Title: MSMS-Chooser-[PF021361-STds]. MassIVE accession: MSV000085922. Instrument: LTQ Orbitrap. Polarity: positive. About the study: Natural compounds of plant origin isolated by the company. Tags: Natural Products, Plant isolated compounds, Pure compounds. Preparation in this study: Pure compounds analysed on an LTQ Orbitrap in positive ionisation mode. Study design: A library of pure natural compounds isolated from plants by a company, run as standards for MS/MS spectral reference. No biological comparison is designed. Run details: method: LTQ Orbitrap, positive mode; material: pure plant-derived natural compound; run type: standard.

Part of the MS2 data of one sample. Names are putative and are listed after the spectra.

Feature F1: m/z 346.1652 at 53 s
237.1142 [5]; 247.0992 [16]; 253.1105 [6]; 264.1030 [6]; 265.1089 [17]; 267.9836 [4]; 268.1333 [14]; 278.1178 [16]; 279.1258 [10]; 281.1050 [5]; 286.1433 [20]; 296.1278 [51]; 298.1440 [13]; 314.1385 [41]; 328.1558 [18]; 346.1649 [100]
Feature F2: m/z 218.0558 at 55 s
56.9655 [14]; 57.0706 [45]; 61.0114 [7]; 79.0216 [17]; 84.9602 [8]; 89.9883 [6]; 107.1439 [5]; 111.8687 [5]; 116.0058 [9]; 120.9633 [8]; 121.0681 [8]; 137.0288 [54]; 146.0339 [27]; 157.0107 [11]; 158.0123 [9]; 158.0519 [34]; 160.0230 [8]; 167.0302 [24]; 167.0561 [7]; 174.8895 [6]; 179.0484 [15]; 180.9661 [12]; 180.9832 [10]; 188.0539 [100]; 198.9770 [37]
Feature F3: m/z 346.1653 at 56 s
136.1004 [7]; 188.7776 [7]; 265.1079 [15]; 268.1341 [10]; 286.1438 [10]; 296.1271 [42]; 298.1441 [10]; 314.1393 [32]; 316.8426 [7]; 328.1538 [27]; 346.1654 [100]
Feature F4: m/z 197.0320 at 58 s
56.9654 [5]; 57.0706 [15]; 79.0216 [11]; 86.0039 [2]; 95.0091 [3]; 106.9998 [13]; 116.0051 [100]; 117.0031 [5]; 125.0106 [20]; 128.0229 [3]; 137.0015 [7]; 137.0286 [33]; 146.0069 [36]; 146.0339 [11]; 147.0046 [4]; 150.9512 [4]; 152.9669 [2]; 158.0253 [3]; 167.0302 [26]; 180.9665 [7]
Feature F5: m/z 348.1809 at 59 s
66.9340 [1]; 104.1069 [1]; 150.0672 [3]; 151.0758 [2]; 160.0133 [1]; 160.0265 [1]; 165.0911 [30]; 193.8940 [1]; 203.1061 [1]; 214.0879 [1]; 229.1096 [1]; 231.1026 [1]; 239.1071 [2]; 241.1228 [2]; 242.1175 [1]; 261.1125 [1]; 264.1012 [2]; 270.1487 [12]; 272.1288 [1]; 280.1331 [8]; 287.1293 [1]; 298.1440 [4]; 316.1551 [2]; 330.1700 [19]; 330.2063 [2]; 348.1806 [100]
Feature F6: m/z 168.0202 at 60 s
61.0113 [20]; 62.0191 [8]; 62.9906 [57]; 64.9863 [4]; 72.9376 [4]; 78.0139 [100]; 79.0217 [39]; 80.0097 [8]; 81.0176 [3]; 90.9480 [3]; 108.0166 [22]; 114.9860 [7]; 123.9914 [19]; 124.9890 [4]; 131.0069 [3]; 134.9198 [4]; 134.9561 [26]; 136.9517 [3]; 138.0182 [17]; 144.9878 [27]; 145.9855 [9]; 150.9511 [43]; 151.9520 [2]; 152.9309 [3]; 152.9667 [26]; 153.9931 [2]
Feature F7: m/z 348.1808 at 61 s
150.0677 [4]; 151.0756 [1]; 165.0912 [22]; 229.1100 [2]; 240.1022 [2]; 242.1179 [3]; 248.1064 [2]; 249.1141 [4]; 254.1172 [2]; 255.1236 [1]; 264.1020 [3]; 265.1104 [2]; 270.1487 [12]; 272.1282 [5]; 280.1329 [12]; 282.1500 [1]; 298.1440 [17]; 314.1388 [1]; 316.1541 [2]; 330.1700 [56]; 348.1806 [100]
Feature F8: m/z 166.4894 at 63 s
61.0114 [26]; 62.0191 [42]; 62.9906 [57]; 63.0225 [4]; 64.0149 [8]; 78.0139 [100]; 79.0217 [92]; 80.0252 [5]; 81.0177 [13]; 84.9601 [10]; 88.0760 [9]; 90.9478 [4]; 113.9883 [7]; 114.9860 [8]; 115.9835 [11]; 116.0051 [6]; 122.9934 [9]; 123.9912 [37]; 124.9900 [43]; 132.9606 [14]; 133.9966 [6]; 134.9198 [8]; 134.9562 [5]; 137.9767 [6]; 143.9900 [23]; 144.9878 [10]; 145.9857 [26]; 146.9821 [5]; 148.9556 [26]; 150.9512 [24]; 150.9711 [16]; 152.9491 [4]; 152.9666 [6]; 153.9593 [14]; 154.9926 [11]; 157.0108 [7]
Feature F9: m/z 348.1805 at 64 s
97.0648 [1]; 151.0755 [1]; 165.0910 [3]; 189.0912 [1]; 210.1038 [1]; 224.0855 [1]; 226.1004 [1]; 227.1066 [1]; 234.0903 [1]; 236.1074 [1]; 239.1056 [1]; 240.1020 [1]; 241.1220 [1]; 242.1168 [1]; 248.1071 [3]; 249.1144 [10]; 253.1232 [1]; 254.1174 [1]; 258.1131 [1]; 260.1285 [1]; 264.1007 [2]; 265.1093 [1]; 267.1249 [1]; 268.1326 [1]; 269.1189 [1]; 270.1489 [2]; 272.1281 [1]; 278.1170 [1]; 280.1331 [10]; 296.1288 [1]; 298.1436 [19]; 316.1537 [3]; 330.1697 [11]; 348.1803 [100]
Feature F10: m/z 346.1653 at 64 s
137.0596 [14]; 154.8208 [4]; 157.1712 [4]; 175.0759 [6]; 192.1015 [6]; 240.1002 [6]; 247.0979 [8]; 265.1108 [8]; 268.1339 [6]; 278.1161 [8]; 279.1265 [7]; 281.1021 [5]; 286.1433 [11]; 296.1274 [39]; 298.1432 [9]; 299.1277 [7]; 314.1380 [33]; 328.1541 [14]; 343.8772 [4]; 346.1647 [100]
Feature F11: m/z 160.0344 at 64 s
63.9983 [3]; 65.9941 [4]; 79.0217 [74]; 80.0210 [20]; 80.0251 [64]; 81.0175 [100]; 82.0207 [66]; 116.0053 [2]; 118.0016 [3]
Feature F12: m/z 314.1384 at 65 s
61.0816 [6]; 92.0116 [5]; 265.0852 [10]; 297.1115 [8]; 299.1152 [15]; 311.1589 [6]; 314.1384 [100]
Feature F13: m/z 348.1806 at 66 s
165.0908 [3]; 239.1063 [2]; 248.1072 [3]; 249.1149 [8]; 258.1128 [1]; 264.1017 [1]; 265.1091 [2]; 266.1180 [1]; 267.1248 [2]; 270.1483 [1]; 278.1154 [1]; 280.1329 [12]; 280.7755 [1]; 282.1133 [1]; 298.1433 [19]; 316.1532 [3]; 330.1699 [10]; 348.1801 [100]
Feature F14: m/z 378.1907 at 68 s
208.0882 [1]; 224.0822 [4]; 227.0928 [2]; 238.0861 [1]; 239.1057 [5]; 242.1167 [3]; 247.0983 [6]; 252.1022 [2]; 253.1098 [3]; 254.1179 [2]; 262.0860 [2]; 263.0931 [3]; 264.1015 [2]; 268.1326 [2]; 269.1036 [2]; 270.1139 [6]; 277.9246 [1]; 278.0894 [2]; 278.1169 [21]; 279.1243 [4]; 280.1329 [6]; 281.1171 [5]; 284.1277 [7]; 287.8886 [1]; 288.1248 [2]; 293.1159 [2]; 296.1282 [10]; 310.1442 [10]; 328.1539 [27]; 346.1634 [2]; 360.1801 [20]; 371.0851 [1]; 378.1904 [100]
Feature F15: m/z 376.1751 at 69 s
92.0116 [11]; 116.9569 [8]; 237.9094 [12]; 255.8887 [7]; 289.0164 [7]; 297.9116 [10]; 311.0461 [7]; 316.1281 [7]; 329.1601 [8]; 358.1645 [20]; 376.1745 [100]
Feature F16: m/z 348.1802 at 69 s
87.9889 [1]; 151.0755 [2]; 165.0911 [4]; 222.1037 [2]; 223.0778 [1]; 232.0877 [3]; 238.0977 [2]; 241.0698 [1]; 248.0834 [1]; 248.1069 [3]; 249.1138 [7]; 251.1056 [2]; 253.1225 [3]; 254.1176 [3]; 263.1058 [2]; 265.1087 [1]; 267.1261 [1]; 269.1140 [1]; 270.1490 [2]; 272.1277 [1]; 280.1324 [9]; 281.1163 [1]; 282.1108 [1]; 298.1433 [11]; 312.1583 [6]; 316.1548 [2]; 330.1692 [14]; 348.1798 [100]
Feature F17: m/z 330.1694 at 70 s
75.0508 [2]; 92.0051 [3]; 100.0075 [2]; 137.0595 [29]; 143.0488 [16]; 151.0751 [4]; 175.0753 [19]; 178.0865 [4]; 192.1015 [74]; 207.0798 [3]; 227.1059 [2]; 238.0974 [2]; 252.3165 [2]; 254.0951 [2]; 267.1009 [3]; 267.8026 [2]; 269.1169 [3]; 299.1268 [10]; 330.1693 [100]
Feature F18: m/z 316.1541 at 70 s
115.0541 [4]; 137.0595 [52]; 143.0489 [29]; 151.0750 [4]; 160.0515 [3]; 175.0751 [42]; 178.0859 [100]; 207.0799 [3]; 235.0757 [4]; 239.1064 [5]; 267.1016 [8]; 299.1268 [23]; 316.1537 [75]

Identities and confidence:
F1 (346.1652): Composition C19H24NO5+; not identified further.
Peak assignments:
- 346.1649 precursor
- 328.1558 C19H22NO4+ (loss of H2O)
- 314.1385 C18H20NO4+ (loss of CH4O)
- 298.1440 C18H20NO3+ (loss of CH4O2)
- 296.1278 C18H18NO3+ (loss of CH6O2)
- 286.1433 C17H20NO3+ (loss of C2H4O2)
- 278.1178 C18H16NO2+ (loss of CH8O3)
- 268.1333 C17H18NO2+ (loss of C2H6O3)
- 265.1089 C14H17O5+ (loss of C5H7N)
- 264.1030 C17H14NO2+ (loss of C2H10O3)
- 237.1142 C13H17O4+ (loss of C6H7NO)
F2 (218.0558): Not annotated.
F3 (346.1653): Composition C19H24NO5+; not identified further.
Peak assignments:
- 346.1654 precursor
- 328.1538 C19H22NO4+ (loss of H2O)
- 314.1393 C18H20NO4+ (loss of CH4O)
- 298.1441 C18H20NO3+ (loss of CH4O2)
- 296.1271 C18H18NO3+ (loss of CH6O2)
- 286.1438 C17H20NO3+ (loss of C2H4O2)
- 268.1341 C17H18NO2+ (loss of C2H6O3)
- 265.1079 C14H17O5+ (loss of C5H7N)
F4 (197.0320): Unassigned.
F5 (348.1809): C19H26NO5+; most likely C19H25NO5 as [M+H]+. No structure assigned. Confidence 0.96.
Peak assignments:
- 348.1806 precursor
- 330.1700 C19H24NO4+ (loss of H2O)
- 316.1551 C18H22NO4+ (loss of CH4O)
- 298.1440 C18H20NO3+ (loss of CH6O2)
- 280.1331 C18H18NO2+ (loss of CH8O3)
- 272.1288 C16H18NO3+ (loss of C3H8O2)
- 270.1487 C17H20NO2+ (loss of C2H6O3)
- 264.1012 C17H14NO2+ (loss of C2H12O3)
- 241.1228 C16H17O2+ (loss of C3H9NO3)
- 239.1071 C16H15O2+ (loss of C3H11NO3)
- 165.0911 C10H13O2+ (loss of C9H13NO3)
- 151.0758 C9H11O2+ (loss of C10H15NO3)
F6 (168.0202): No confident match or formula.
F7 (348.1808): C19H26NO5+; most likely C19H25NO5 as [M+H]+. No structure assigned.
Peak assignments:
- 348.1806 precursor
- 330.1700 C19H24NO4+ (loss of H2O)
- 298.1440 C18H20NO3+ (loss of CH6O2)
- 280.1329 C18H18NO2+ (loss of CH8O3)
- 272.1282 C16H18NO3+ (loss of C3H8O2)
- 270.1487 C17H20NO2+ (loss of C2H6O3)
- 264.1020 C17H14NO2+ (loss of C2H12O3)
- 249.1141 C14H17O4+ (loss of C5H9NO)
- 242.1179 C15H16NO2+ (loss of C4H10O3)
- 165.0912 C10H13O2+ (loss of C9H13NO3)
F8 (166.4894): Not annotated.
F9 (348.1805): C19H26NO5+; most likely C19H25NO5 as [M+H]+. No structure assigned. Confidence 0.97.
Peak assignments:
- 348.1803 precursor
- 330.1697 C19H24NO4+ (loss of H2O)
- 316.1537 C18H22NO4+ (loss of CH4O)
- 298.1436 C18H20NO3+ (loss of CH6O2)
- 296.1288 C18H18NO3+ (loss of CH8O2)
- 280.1331 C18H18NO2+ (loss of CH8O3)
- 278.1170 C18H16NO2+ (loss of CH10O3)
- 272.1281 C16H18NO3+ (loss of C3H8O2)
- 270.1489 C17H20NO2+ (loss of C2H6O3)
- 269.1189 C17H17O3+ (loss of C2H9NO2)
- 267.1249 C14H19O5+ (loss of C5H7N)
- 264.1007 C17H14NO2+ (loss of C2H12O3)
- 260.1285 C15H18NO3+ (loss of C4H8O2)
- 258.1131 C15H16NO3+ (loss of C4H10O2)
- 254.1174 C16H16NO2+ (loss of C3H10O3)
- 248.1071 C17H14NO+ (loss of C2H12O4)
- 241.1220 C16H17O2+ (loss of C3H9NO3)
- 239.1056 C16H15O2+ (loss of C3H11NO3)
- 236.1074 C16H14NO+ (loss of C3H12O4)
- 227.1066 C15H15O2+ (loss of C4H11NO3)
- 165.0910 C10H13O2+ (loss of C9H13NO3)
F10 (346.1653): Composition C19H24NO5+; not identified further. Confidence 0.99.
Peak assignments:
- 346.1647 precursor
- 328.1541 C19H22NO4+ (loss of H2O)
- 314.1380 C18H20NO4+ (loss of CH4O)
- 299.1277 C18H19O4+ (loss of CH5NO)
- 298.1432 C18H20NO3+ (loss of CH4O2)
- 296.1274 C18H18NO3+ (loss of CH6O2)
- 286.1433 C17H20NO3+ (loss of C2H4O2)
- 278.1161 C18H16NO2+ (loss of CH8O3)
- 268.1339 C17H18NO2+ (loss of C2H6O3)
- 247.0979 C14H15O4+ (loss of C5H9NO)
- 192.1015 C11H14NO2+ (loss of C8H10O3)
- 175.0759 C11H11O2+ (loss of C8H13NO3)
- 137.0596 C8H9O2+
F11 (160.0344): Unassigned.
F12 (314.1384): Ion formula probably C18H20NO4+. Confidence 0.65.
Peak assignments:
- 314.1384 precursor
- 297.1115 C18H17O4+ (loss of NH3)
- 265.0852 C17H13O3+ (loss of CH7NO)
F13 (348.1806): C19H26NO5+; most likely C19H25NO5 as [M+H]+. No structure assigned. Confidence 0.97.
Peak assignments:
- 348.1801 precursor
- 330.1699 C19H24NO4+ (loss of H2O)
- 316.1532 C18H22NO4+ (loss of CH4O)
- 298.1433 C18H20NO3+ (loss of CH6O2)
- 282.1133 C17H16NO3+ (loss of C2H10O2)
- 280.1329 C18H18NO2+ (loss of CH8O3)
- 270.1483 C17H20NO2+ (loss of C2H6O3)
- 267.1248 C14H19O5+ (loss of C5H7N)
- 266.1180 C17H16NO2+ (loss of C2H10O3)
- 265.1091 C14H17O5+ (loss of C5H9N)
- 264.1017 C17H14NO2+ (loss of C2H12O3)
- 258.1128 C15H16NO3+ (loss of C4H10O2)
- 248.1072 C17H14NO+ (loss of C2H12O4)
- 239.1063 C16H15O2+ (loss of C3H11NO3)
- 165.0908 C10H13O2+ (loss of C9H13NO3)
F14 (378.1907): C20H28NO6+; most likely C20H27NO6 as [M+H]+. No structure assigned. Confidence 0.99.
Peak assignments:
- 378.1904 precursor
- 360.1801 C20H26NO5+ (loss of H2O)
- 346.1634 C19H24NO5+ (loss of CH4O)
- 328.1539 C19H22NO4+ (loss of CH6O2)
- 310.1442 C19H20NO3+ (loss of CH8O3)
- 296.1282 C18H18NO3+ (loss of C2H10O3)
- 293.1159 C19H17O3+ (loss of CH11NO3)
- 288.1248 C16H18NO4+ (loss of C4H10O2)
- 284.1277 C17H18NO3+ (loss of C3H10O3)
- 281.1171 C18H17O3+ (loss of C2H11NO3)
- 280.1329 C18H18NO2+ (loss of C2H10O4)
- 279.1243 C15H19O5+ (loss of C5H9NO)
- 278.1169 C18H16NO2+ (loss of C2H12O4)
- 269.1036 C13H17O6+ (loss of C7H11N)
- 268.1326 C17H18NO2+ (loss of C3H10O4)
- 264.1015 C17H14NO2+ (loss of C3H14O4)
- 263.0931 C14H15O5+ (loss of C6H13NO)
- 262.0860 C17H12NO2+ (loss of C3H16O4)
- 247.0983 C14H15O4+ (loss of C6H13NO2)
- 242.1167 C15H16NO2+ (loss of C5H12O4)
- 227.0928 C11H15O5+ (loss of C9H13NO)
F15 (376.1751): Unknown.
F16 (348.1802): C19H26NO5+; most likely C19H25NO5 as [M+H]+. No structure assigned.
Peak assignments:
- 348.1798 precursor
- 330.1692 C19H24NO4+ (loss of H2O)
- 316.1548 C18H22NO4+ (loss of CH4O)
- 312.1583 C19H22NO3+ (loss of 2 H2O)
- 298.1433 C18H20NO3+ (loss of CH6O2)
- 282.1108 C17H16NO3+ (loss of C2H10O2)
- 281.1163 C18H17O3+ (loss of CH9NO2)
- 280.1324 C18H18NO2+ (loss of CH8O3)
- 272.1277 C16H18NO3+ (loss of C3H8O2)
- 270.1490 C17H20NO2+ (loss of C2H6O3)
- 265.1087 C14H17O5+ (loss of C5H9N)
- 263.1058 C18H15O2+ (loss of CH11NO3)
- 254.1176 C16H16NO2+ (loss of C3H10O3)
- 253.1225 C17H17O2+ (loss of C2H9NO3)
- 251.1056 C17H15O2+ (loss of C2H11NO3)
- 249.1138 C14H17O4+ (loss of C5H9NO)
- 248.1069 C17H14NO+ (loss of C2H12O4)
- 165.0911 C10H13O2+ (loss of C9H13NO3)
- 151.0755 C9H11O2+ (loss of C10H15NO3)
F17 (330.1694): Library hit: Reticuline; C19H23NO4; [M+H]+; COc1ccc(CC2c3cc(O)c(OC)cc3CCN2C)cc1O. (Organoheterocyclic compounds / Isoquinolines and derivatives).
Peak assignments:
- 330.1693 precursor
- 299.1268 C18H19O4+ (loss of CH5N)
- 267.1009 C17H15O3+ (loss of C2H9NO)
- 227.1059 C15H15O2+ (loss of C4H9NO2)
- 192.1015 C11H14NO2+ (*C1c2cc(O)c(OC)cc2CCN1C)
- 178.0865 C10H12NO2+ (loss of C9H12O2)
- 175.0753 C11H11O2+ (loss of C8H13NO2)
- 151.0751 C9H11O2+ (loss of C10H13NO2)
- 143.0488 C10H7O+ (loss of C9H17NO3)
- 137.0595 C8H9O2+ (*Cc1ccc(OC)c(O)c1)
F18 (316.1541): Composition C18H22NO4+; not identified further. Class: Isoquinolines and derivatives.
Peak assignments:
- 316.1537 precursor
- 299.1268 C18H19O4+ (loss of NH3)
- 267.1016 C17H15O3+ (loss of CH7NO)
- 239.1064 C16H15O2+ (loss of C2H7NO2)
- 178.0859 C10H12NO2+ (loss of C8H10O2)
- 175.0751 C11H11O2+ (loss of C7H11NO2)
- 151.0750 C9H11O2+ (loss of C9H11NO2)
- 143.0489 C10H7O+ (loss of C8H15NO3)
- 137.0595 C8H9O2+ (loss of C10H13NO2)
- 115.0541 C9H7+
